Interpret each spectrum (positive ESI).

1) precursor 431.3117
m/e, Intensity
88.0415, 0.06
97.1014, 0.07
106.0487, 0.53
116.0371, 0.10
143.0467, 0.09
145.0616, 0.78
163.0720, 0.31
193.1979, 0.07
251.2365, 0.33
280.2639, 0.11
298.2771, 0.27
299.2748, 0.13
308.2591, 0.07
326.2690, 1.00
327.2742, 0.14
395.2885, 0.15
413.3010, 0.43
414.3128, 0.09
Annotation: C22H43N2O6+; most likely C22H42N2O6 as [M+H]+. No structure assigned. Likely class: Carboxylic acids and derivatives. (p = 0.97). Retention 286 s.
Structure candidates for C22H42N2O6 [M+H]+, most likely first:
- N-3-hydroxy-13-methyl-hexadecanoyl glycyl-serine, CC(C)CCCCCCCCCCCC(O)CC(=O)NCC(=O)NC(CO)C(=O)O 0.46
- CCCCCCCCCCCCCCC(O)CC(=O)NCC(=O)NC(CO)C(=O)O (in silico) 0.04
- something else 0.50
Peak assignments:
- 97.1014 = C7H13+
- 106.0487 = C3H8NO3+
- 163.0720 = C5H11N2O4+
- 251.2365 = C17H31O+
- 280.2639 = C18H34NO+
- 308.2591 = C19H34NO2+
- 326.2690 = C19H36NO3+
- 395.2885 = C22H39N2O4+
- 413.3010 = C22H41N2O5+

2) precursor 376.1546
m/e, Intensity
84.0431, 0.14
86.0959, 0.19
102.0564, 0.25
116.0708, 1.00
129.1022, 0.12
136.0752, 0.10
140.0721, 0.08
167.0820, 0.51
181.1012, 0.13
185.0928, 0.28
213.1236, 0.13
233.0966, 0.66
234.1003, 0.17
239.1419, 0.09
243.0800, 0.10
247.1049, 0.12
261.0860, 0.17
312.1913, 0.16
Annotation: C15H26N3O6S+; most likely C15H25N3O6S as [M+H]+. No structure assigned. Likely class: Carboxylic acids and derivatives. (p = 0.93). Retention 59 s.
Structure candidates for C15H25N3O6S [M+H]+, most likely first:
- Glu-Met-Pro, CSCCC(NC(=O)C(N)CCC(=O)O)C(=O)N1CCCC1C(=O)O 0.48
- something else 0.52
Peak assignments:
- 84.0431 = C4H6NO+
- 86.0959 = C5H12N+
- 116.0708 = C5H10NO2+
- 129.1022 = C6H13N2O+
- 136.0752 = C8H10NO+
- 167.0820 = C8H11N2O2+
- 185.0928 = C8H13N2O3+
- 213.1236 = C10H17N2O3+
- 239.1419 = C9H23N2O3S+
- 243.0800 = C10H15N2O3S+
- 261.0860 = C13H13N2O4+
- 312.1913 = C15H26N3O4+

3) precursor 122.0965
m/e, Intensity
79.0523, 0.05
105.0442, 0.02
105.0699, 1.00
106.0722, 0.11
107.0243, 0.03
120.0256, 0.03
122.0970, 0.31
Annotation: Phenethylamine, C8H11N, [M+H]+, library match (level 2). SMILES C(CN)c1ccccc1. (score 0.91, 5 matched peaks). Retention 98 s.
Peak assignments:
- 105.0699 = C8H9+
- 122.0970 = C8H12N+ (precursor)

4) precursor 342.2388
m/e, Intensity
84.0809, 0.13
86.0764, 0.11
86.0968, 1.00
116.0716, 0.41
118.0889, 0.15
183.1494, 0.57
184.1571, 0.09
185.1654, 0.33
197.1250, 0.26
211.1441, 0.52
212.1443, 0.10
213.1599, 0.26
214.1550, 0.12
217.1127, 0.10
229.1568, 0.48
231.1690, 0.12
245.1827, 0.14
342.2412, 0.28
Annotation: C17H32N3O4+; most likely C17H31N3O4 as [M+H]+. No structure assigned. (p = 0.99). Retention 151 s.
Peak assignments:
- 84.0809 = C5H10N+
- 86.0968 = C5H12N+
- 183.1494 = C10H19N2O+
- 185.1654 = C10H21N2O+
- 211.1441 = C11H19N2O2+
- 212.1443 = C15H18N+
- 213.1599 = C11H21N2O2+
- 214.1550 = C10H20N3O2+
- 231.1690 = C11H23N2O3+
- 342.2412 = C17H32N3O4+ (precursor)

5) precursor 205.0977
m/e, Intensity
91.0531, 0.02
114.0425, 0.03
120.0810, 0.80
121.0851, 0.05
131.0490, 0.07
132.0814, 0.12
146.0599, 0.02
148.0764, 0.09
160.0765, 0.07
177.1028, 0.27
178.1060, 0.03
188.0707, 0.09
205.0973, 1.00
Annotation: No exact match. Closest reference: Glycyl-L-phenylalanine, NCC(=O)NC(Cc1ccccc1)C(=O)O ([M+H]+ 223.1077), shifted by -18.0106 (-H2O). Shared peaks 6, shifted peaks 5. That gives C11H13N2O2+. The formula is firmer than the structure. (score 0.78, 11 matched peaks). Retention 81 s.
Peak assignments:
- 91.0531 = C7H7+
- 120.0810 = C8H10N+
- 131.0490 = C9H7O+
- 146.0599 = C9H8NO+
- 148.0764 = C9H10NO+
- 177.1028 = C10H13N2O+
- 188.0707 = C11H10NO2+
- 205.0973 = C11H13N2O2+ (precursor)

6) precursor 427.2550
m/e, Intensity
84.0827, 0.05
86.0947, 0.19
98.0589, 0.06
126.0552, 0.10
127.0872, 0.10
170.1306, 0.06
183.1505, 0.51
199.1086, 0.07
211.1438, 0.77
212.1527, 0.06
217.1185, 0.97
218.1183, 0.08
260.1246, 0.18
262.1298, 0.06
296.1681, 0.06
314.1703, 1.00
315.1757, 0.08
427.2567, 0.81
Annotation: C20H35N4O6+; most likely C20H34N4O6 as [M+H]+. No structure assigned. Likely class: Polypeptides. (p = 0.95). Retention 77 s.
Structure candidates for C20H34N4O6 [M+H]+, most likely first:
- CC(C)CC(N)C(=O)N1CCCC1C(=O)N1CCCC1C(=O)NC(C(=O)O)C(C)O (in silico) 0.12
- CCC(C)C(N)C(=O)N1CCCC1C(=O)N1CCCC1C(=O)NC(C(=O)O)C(C)O (in silico) 0.08
- something else 0.80
Peak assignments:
- 98.0589 = C5H8NO+
- 126.0552 = C6H8NO2+
- 127.0872 = C6H11N2O+
- 199.1086 = C9H15N2O3+
- 211.1438 = C11H19N2O2+
- 217.1185 = C9H17N2O4+
- 218.1183 = C13H16NO2+
- 314.1703 = C14H24N3O5+
- 427.2567 = C20H35N4O6+ (precursor)

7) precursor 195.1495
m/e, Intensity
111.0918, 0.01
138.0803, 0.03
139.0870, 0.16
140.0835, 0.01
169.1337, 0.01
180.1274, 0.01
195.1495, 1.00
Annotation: Ion formula C11H19N2O+; adduct and structure open. Likely class: Diazines. (p = 1.00). Retention 177 s.
Peak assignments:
- 111.0918 = C6H11N2+
- 139.0870 = C7H11N2O+
- 195.1495 = C11H19N2O+ (precursor)

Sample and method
Study organism: Homo sapiens
MS platform: maXis
Study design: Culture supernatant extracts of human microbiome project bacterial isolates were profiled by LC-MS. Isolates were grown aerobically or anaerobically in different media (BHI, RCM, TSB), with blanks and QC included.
Setting: anaerobic
Method: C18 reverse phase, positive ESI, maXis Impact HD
Strain: Prevotella bivia DNF00650
Medium: reinforced clostridial medium
Extract: SPE, 100% methanol elution
Material: culture supernatant
Title: HMP cultures full set
Repository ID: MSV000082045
